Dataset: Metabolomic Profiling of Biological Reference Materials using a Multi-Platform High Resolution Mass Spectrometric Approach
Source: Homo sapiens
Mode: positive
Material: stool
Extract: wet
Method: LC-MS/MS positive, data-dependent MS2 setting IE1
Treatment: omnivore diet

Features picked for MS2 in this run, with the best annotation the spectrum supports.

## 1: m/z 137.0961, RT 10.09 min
53.003:0.7; 53.039:1.0; 55.018:1.1; 55.054:1.0; 57.034:0.9; 57.070:3.3 "C4H9+ (C5H4O lost)"; 65.039:1.3; 67.054:8.8 "C5H7+ (C4H6O lost)"; 69.070:2.4 "C5H9+ (C4H4O lost)"; 79.054:3.5 "C6H7+ (C3H6O lost)"; 81.033:1.6 "C5H5O+ (C4H8 lost)"; 81.070:29.9 "C6H9+ (C3H4O lost)"; 87.911:0.9; 91.054:22.5 "C7H7+ (C2H6O lost)"; 93.070:8.3 "C7H9+ (C2H4O lost)"; 95.049:4.5 "C6H7O+ (C3H6 lost)"; 95.085:34.1 "C7H11+ (C2H2O lost)"; 109.065:4.0 "C7H9O+ (C2H4 lost)"; 109.101:7.8 "C8H13+ (CO lost)"; 119.049:3.5; 119.086:23.4 "C9H11+ (H2O lost)"; 137.096:100.0 "precursor"
What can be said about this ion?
Ion formula C9H13O+; adduct and structure open. May be an in-source fragment.

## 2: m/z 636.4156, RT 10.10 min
87.044:10.6 "C4H7O2+"; 89.060:100.0 "C4H9O2+"; 92.079:5.9; 132.953:3.9; 133.086:78.6 "C6H13O3+"; 175.097:6.1 "C8H15O4+"; 177.112:25.4 "C8H17O4+"; 221.138:4.4 "C10H21O5+"; 435.493:4.4; 506.763:4.2; 591.358:12.6 "C26H55O14+ (C2H7N lost)"; 636.416:14.2 "precursor"
What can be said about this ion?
C28H62NO14+; most likely C28H58O14 as [M+NH4]+. No structure assigned.
Structure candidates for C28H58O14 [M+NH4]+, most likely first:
- 19% CCOCCOCCOCCOCCOCCOCCOCCOCCOCCOCCOCCOCCOCCO
- 13% OCCOCCOCCOCCOCCOCCOCCCCOCCOCCOCCOCCOCCOCCO (in silico)
- 68% not listed

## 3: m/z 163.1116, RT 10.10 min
79.054:3.9 "C6H7+ (C5H8O lost)"; 81.070:5.4 "C6H9+ (C5H6O lost)"; 91.054:3.1 "C7H7+ (C4H8O lost)"; 92.082:2.0; 93.070:8.3 "C7H9+ (C4H6O lost)"; 95.049:5.8 "C6H7O+ (C5H8 lost)"; 105.070:2.9 "C8H9+ (C3H6O lost)"; 107.049:4.2 "C7H7O+ (C4H8 lost)"; 107.086:14.6 "C8H11+ (C3H4O lost)"; 116.966:3.0; 117.070:6.5 "C9H9+ (C2H6O lost)"; 119.086:5.0 "C9H11+ (C2H4O lost)"; 121.065:3.4 "C8H9O+ (C3H6 lost)"; 121.101:13.5 "C9H13+ (C2H2O lost)"; 135.044:4.2; 135.080:3.3 "C9H11O+ (C2H4 lost)"; 135.117:11.9 "C10H15+ (CO lost)"; 139.982:13.0; 145.028:2.7; 145.065:2.5; 145.101:11.4 "C11H13+ (H2O lost)"; 163.112:100.0 "precursor"
What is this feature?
Ion formula C11H15O+; adduct and structure open.

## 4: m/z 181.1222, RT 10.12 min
57.070:11.5 "C4H9+"; 83.049:7.4 "C5H7O+ (C6H10O lost)"; 93.070:2.4; 95.049:3.7; 97.065:3.1; 107.085:3.6; 111.044:2.3; 119.085:2.7; 121.101:13.3 "C9H13+ (C2H4O2 lost)"; 125.060:37.5 "C7H9O2+ (C4H8 lost)"; 135.117:4.5 "C10H15+ (CH2O2 lost)"; 139.039:9.0; 145.101:5.2 "C11H13+ (2 H2O lost)"; 163.112:100.0 "C11H15O+ (H2O lost)"; 181.122:63.4 "precursor"
What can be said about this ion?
C11H17O2+; most likely C11H16O2 as [M+H]+. No structure assigned.
Structure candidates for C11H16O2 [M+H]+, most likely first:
- 10% 3-methyl-1-(7-oxabicyclo[2.2.1]heptan-2-yl)but-2-en-1-one, CC(C)=CC(=O)C1CC2CCC1O2
- 6% 2,2-dimethyl-5,6,7,8-tetrahydro-3H-chromen-4-one, CC1(C)CC(=O)C2=C(CCCC2)O1
- 3% CC(C)=CC(=O)CC1CCCC1=O (in silico)
- 81% not listed

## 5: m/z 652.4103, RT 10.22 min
87.044:12.5 "C4H7O2+"; 89.060:100.0 "C4H9O2+"; 107.071:2.4; 110.071:3.1; 117.091:3.5 "C6H13O2+"; 131.070:6.4 "C6H11O3+"; 133.086:78.8 "C6H13O3+"; 156.077:4.0; 175.096:4.1 "C8H15O4+"; 177.112:25.4 "C8H17O4+"; 221.139:3.2 "C10H21O5+"; 546.219:4.4; 635.383:6.5; 652.405:2.2 "precursor"
What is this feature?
Formula C28H58O15, ion [M+NH4]+. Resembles HO-PEG14-OH (C(COCCOCCOCCOCCOCCOCCOCCOCCO)OCCOCCOCCOCCOCCO) but not peak for peak; possibly an isomer.

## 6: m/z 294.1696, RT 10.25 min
84.081:32.2 "C5H10N+"; 92.081:2.2; 102.091:91.5 "C5H12NO+"; 149.060:6.1 "C9H9O2+"; 193.086:8.4 "C11H13O3+"; 276.158:5.7; 294.170:100.0 "precursor"
Annotation?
Ion formula C16H24NO4+; adduct and structure open.

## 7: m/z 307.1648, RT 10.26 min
124.075:2.1; 126.091:4.9 "C7H12NO+"; 136.076:3.6; 138.091:32.1 "C8H12NO+"; 152.070:18.0 "C8H10NO2+"; 164.070:100.0 "C9H10NO2+"; 170.081:8.2 "C8H12NO3+"; 182.081:40.8 "C9H12NO3+"; 188.071:3.0; 261.102:35.8; 289.154:5.8 "C16H21N2O3+ (H2O lost)"; 307.165:8.3 "precursor"
What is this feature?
Ion formula C16H23N2O4+; adduct and structure open.

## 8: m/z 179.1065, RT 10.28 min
91.054:2.7; 105.070:3.5; 119.086:6.7 "C9H11+ (C2H4O2 lost)"; 123.044:100.0 "C7H7O2+ (C4H8 lost)"; 133.101:6.8 "C10H13+ (CH2O2 lost)"; 137.060:3.2; 155.975:2.4; 158.096:15.6; 161.096:5.4 "C11H13O+ (H2O lost)"; 162.055:3.3; 179.106:98.7 "precursor"
Best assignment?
Ion formula C11H15O2+; adduct and structure open.

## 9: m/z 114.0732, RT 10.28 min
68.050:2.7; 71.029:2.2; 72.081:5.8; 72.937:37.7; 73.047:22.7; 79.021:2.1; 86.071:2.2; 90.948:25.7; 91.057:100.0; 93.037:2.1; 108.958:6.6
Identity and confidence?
Not annotated.

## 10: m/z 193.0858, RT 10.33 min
81.034:1.8; 95.049:1.3; 119.086:1.8; 121.065:1.3; 123.044:31.2 "C7H7O2+ (C4H6O lost)"; 133.101:3.7; 137.060:1.9; 147.080:1.3; 147.117:2.1; 149.060:56.3 "C9H9O2+ (C2H4O lost)"; 151.075:1.3; 165.091:37.5 "C10H13O2+ (CO lost)"; 175.075:5.6 "C11H11O2+ (H2O lost)"; 175.111:2.3; 193.086:100.0 "precursor"
Which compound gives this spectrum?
Ion formula C11H13O3+; adduct and structure open.

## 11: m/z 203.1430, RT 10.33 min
119.086:46.5 "C9H11+ (C5H8O lost)"; 133.064:2.8; 145.101:2.6; 157.101:2.8; 159.117:100.0 "C12H15+ (C2H4O lost)"; 175.148:2.8; 185.132:7.2 "C14H17+ (H2O lost)"; 203.143:66.9 "precursor"
What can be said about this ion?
Ion formula C14H19O+; adduct and structure open. May be an in-source fragment.

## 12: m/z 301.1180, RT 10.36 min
55.018:3.9; 213.102:3.7; 226.073:15.3 "C13H10N2O2+•"; 227.117:3.2; 229.097:20.0 "C13H13N2O2+ (C3H4O2 lost)"; 240.089:7.4; 241.097:100.0 "C14H13N2O2+ (C2H4O2 lost)"; 255.113:36.5 "C15H15N2O2+ (CH2O2 lost)"; 268.084:2.6; 283.107:97.2 "C16H15N2O3+ (H2O lost)"; 301.118:11.6 "precursor"
Annotation?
Ion formula C16H17N2O4+; adduct and structure open.

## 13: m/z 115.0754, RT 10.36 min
55.055:8.5 "C4H7+ (C2H4O2 lost)"; 69.070:100.0 "C5H9+ (CH2O2 lost)"; 73.065:83.8 "C4H9O+ (C2H2O lost)"; 74.096:2.4; 87.044:2.6; 91.057:2.2; 92.056:4.4; 97.065:10.5 "C6H9O+ (H2O lost)"; 115.075:21.6 "precursor"
What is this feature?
Ion formula C6H11O2+; adduct and structure open. Likely class: Lactones.

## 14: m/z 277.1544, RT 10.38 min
93.070:2.2; 124.076:70.3 "C7H10NO+"; 126.091:2.4; 133.065:5.3 "C9H9O+"; 136.076:29.2 "C8H10NO+"; 139.039:4.8 "C7H7O3+"; 203.259:2.0; 217.084:2.2; 230.106:2.6; 231.066:3.5; 235.170:4.3; 244.120:5.3; 259.058:3.5; 259.099:5.6; 259.144:100.0 "C15H19N2O2+ (H2O lost)"; 259.166:2.1; 260.074:4.1; 277.152:11.7 "precursor"
What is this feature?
C15H21N2O3+; most likely C15H20N2O3 as [M+H]+. No structure assigned.

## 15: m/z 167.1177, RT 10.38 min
55.055:11.7 "C4H7+"; 83.085:33.6 "C6H11+ (C3H4N2O lost)"; 84.960:6.1; 107.085:2.8; 121.101:2.6; 126.091:100.0 "C7H12NO+ (C2H3N lost)"; 167.118:41.2 "precursor"
Best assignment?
Ion formula C9H15N2O+; adduct and structure open.

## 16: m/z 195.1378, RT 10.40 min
67.054:8.9 "C5H7+"; 79.054:8.2 "C6H7+"; 81.070:43.2 "C6H9+"; 93.070:35.7 "C7H9+"; 95.086:34.4 "C7H11+"; 107.086:15.3 "C8H11+ (C4H8O2 lost)"; 119.086:6.6 "C9H11+ (C3H8O2 lost)"; 121.101:10.0 "C9H13+ (C3H6O2 lost)"; 131.086:7.2 "C10H11+ (C2H8O2 lost)"; 133.101:11.0 "C10H13+ (C2H6O2 lost)"; 135.080:9.7 "C9H11O+ (C3H8O lost)"; 135.117:100.0 "C10H15+ (C2H4O2 lost)"; 139.075:7.6 "C8H11O2+ (C4H8 lost)"; 149.060:6.6; 149.132:28.0 "C11H17+ (CH2O2 lost)"; 153.055:15.2; 153.074:6.9; 159.117:19.6 "C12H15+ (2 H2O lost)"; 177.127:57.8 "C12H17O+ (H2O lost)"; 183.082:18.2; 192.087:17.9; 195.138:49.1 "precursor"
What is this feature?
Ion formula C12H19O2+; adduct and structure open. Likely class: Lactones.

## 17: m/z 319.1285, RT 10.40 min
86.096:41.5 "C5H12N+"; 87.100:19.2; 124.075:18.2 "C7H10NO+"; 138.091:6.6 "C8H12NO+"; 166.086:12.9 "C9H12NO2+"; 178.086:7.7 "C10H12NO2+"; 188.071:12.5 "C11H10NO2+"; 189.074:15.6; 195.089:12.1 "C10H13NO3+•"; 205.098:12.6 "C11H13N2O2+"; 206.100:18.1; 229.097:10.6 "C13H13N2O2+ (C3H6O3 lost)"; 241.097:43.8 "C14H13N2O2+ (C2H6O3 lost)"; 255.113:15.6 "C15H15N2O2+ (CH2O2 + H2O lost)"; 256.096:40.0 "C15H14NO3+ (CH5NO2 lost)"; 273.159:10.9; 283.107:100.0 "C16H15N2O3+ (2 H2O lost)"; 284.091:7.6 "C16H14NO4+ (H2O + NH3 lost)"; 301.117:38.0 "C16H17N2O4+ (H2O lost)"; 301.154:16.3; 302.103:16.9 "C16H16NO5+ (NH3 lost)"; 319.127:7.8 "precursor"
Which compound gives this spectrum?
C16H19N2O5+; most likely C16H18N2O5 as [M+H]+. No structure assigned.

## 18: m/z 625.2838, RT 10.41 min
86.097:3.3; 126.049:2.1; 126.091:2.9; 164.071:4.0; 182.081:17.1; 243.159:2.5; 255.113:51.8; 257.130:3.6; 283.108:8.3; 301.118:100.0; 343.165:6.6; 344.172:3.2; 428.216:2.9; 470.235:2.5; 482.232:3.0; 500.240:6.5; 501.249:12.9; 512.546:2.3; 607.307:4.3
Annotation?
No annotation.

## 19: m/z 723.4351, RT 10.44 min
73.065:2.7; 87.044:17.0 "C4H7O2+"; 89.060:100.0 "C4H9O2+"; 107.071:4.7 "C4H11O3+"; 117.091:2.4; 131.070:4.6 "C6H11O3+"; 133.086:68.0 "C6H13O3+"; 175.096:3.6; 177.112:14.1 "C8H17O4+"
Which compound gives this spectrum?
HO-PEG16-OH, OCCOCCOCCOCCOCCOCCOCCOCCOCCOCCOCCOCCOCCOCCOCCOCCO; C32H66O17, [M+H]+. No standard was run.
Structure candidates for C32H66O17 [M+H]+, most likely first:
- 95% HO-PEG16-OH, OCCOCCOCCOCCOCCOCCOCCOCCOCCOCCOCCOCCOCCOCCOCCOCCO
- 5% not listed

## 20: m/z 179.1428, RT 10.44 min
67.054:3.5 "C5H7+"; 79.054:3.6 "C6H7+"; 81.034:28.7 "C5H5O+ (C7H14 lost)"; 81.070:8.3 "C6H9+ (C6H10O lost)"; 85.065:3.7 "C5H9O+ (C7H10 lost)"; 91.054:8.9 "C7H7+ (C5H12O lost)"; 93.070:9.0 "C7H9+ (C5H10O lost)"; 95.049:3.4 "C6H7O+ (C6H12 lost)"; 95.085:8.9 "C7H11+ (C5H8O lost)"; 105.070:8.2 "C8H9+ (C4H10O lost)"; 107.086:3.9 "C8H11+ (C4H8O lost)"; 109.065:4.8 "C7H9O+ (C5H10 lost)"; 119.086:21.7 "C9H11+ (C3H8O lost)"; 121.101:4.8 "C9H13+ (C3H6O lost)"; 123.080:7.3 "C8H11O+ (C4H8 lost)"; 133.065:3.6; 133.101:11.3 "C10H13+ (C2H6O lost)"; 135.117:7.2 "C10H15+ (C2H4O lost)"; 137.096:5.5 "C9H13O+ (C3H6 lost)"; 161.096:8.0; 161.132:19.5 "C12H17+ (H2O lost)"; 179.143:100.0 "precursor"
Identity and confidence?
Ion formula C12H19O+; adduct and structure open.

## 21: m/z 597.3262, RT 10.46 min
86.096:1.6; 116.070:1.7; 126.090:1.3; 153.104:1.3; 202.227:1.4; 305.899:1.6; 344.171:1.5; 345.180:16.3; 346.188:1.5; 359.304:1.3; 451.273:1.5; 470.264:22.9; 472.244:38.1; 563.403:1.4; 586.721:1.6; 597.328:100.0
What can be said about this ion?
No confident match or formula.

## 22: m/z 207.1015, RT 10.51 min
91.054:9.8 "C7H7+"; 93.070:7.4 "C7H9+"; 105.070:13.3 "C8H9+"; 107.049:8.8 "C7H7O+"; 119.049:24.2 "C8H7O+ (C4H8O2 lost)"; 119.085:10.7 "C9H11+ (C3H4O3 lost)"; 133.065:10.9 "C9H9O+ (C3H6O2 lost)"; 133.101:20.5 "C10H13+ (C2H2O3 lost)"; 143.086:12.9 "C11H11+ (CH2O2 + H2O lost)"; 147.044:28.4 "C9H7O2+ (C3H8O lost)"; 147.080:8.2 "C10H11O+ (C2H4O2 lost)"; 147.116:8.4; 149.097:7.0 "C10H13O+ (C2H2O2 lost)"; 151.076:22.3 "C9H11O2+ (C3H4O lost)"; 161.060:11.2 "C10H9O2+ (C2H6O lost)"; 161.096:100.0 "C11H13O+ (CH2O2 lost)"; 165.055:10.1 "C9H9O3+ (C3H6 lost)"; 175.039:53.0; 179.106:8.6 "C11H15O2+ (CO lost)"; 189.091:16.5 "C12H13O2+ (H2O lost)"; 192.042:20.3; 207.100:47.3 "precursor"
What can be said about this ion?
Ion formula C12H15O3+; adduct and structure open.

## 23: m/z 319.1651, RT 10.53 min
83.085:3.8; 95.085:2.6; 124.076:2.5; 126.091:12.7 "C7H12NO+"; 136.076:8.9 "C8H10NO+"; 138.091:11.9 "C8H12NO+"; 148.076:46.4 "C9H10NO+"; 152.071:4.8 "C8H10NO2+"; 166.086:100.0 "C9H12NO2+"; 194.081:31.9 "C10H12NO3+"; 231.149:22.7 "C14H19N2O+ (C3H4O3 lost)"; 259.144:8.6 "C15H19N2O2+ (C2H4O2 lost)"; 273.159:35.3 "C16H21N2O2+ (CH2O2 lost)"; 291.170:15.6 "C16H23N2O3+ (CO lost)"; 301.116:2.2; 301.155:8.0 "C17H21N2O3+ (H2O lost)"; 319.165:10.4 "precursor"
Identity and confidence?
Ion formula C17H23N2O4+; adduct and structure open.

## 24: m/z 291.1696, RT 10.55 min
55.055:4.7 "C4H7+"; 83.085:20.2 "C6H11+"; 95.086:3.1; 126.091:67.7 "C7H12NO+"; 138.091:8.6 "C8H12NO+"; 148.076:4.5 "C9H10NO+"; 152.071:4.2 "C8H10NO2+"; 166.086:100.0 "C9H12NO2+"; 188.106:3.6; 231.065:8.2; 231.149:12.9 "C14H19N2O+ (C2H4O2 lost)"; 273.158:4.7; 291.170:31.8 "precursor"
What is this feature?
Best ion formula, uncertain: C16H23N2O3+.

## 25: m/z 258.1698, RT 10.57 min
70.065:26.9 "C4H8N+"; 86.096:2.2; 92.079:3.4; 97.101:5.4 "C7H13+"; 116.071:100.0 "C5H10NO2+"; 125.096:5.0 "C8H13O+"; 147.081:2.8; 148.084:4.0; 149.060:3.5; 150.063:2.0; 202.086:2.0; 212.164:7.2 "C12H22NO2+ (CH2O2 lost)"; 230.118:5.8; 240.159:20.5 "C13H22NO3+ (H2O lost)"; 258.170:29.2 "precursor"
Best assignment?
C13H24NO4+; most likely C13H23NO4 as [M+H]+. No structure assigned.
Structure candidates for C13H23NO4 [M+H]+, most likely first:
- 15% CCCCCC(O)CC(=O)N1CCCC1C(=O)O (in silico)
- 85% not listed
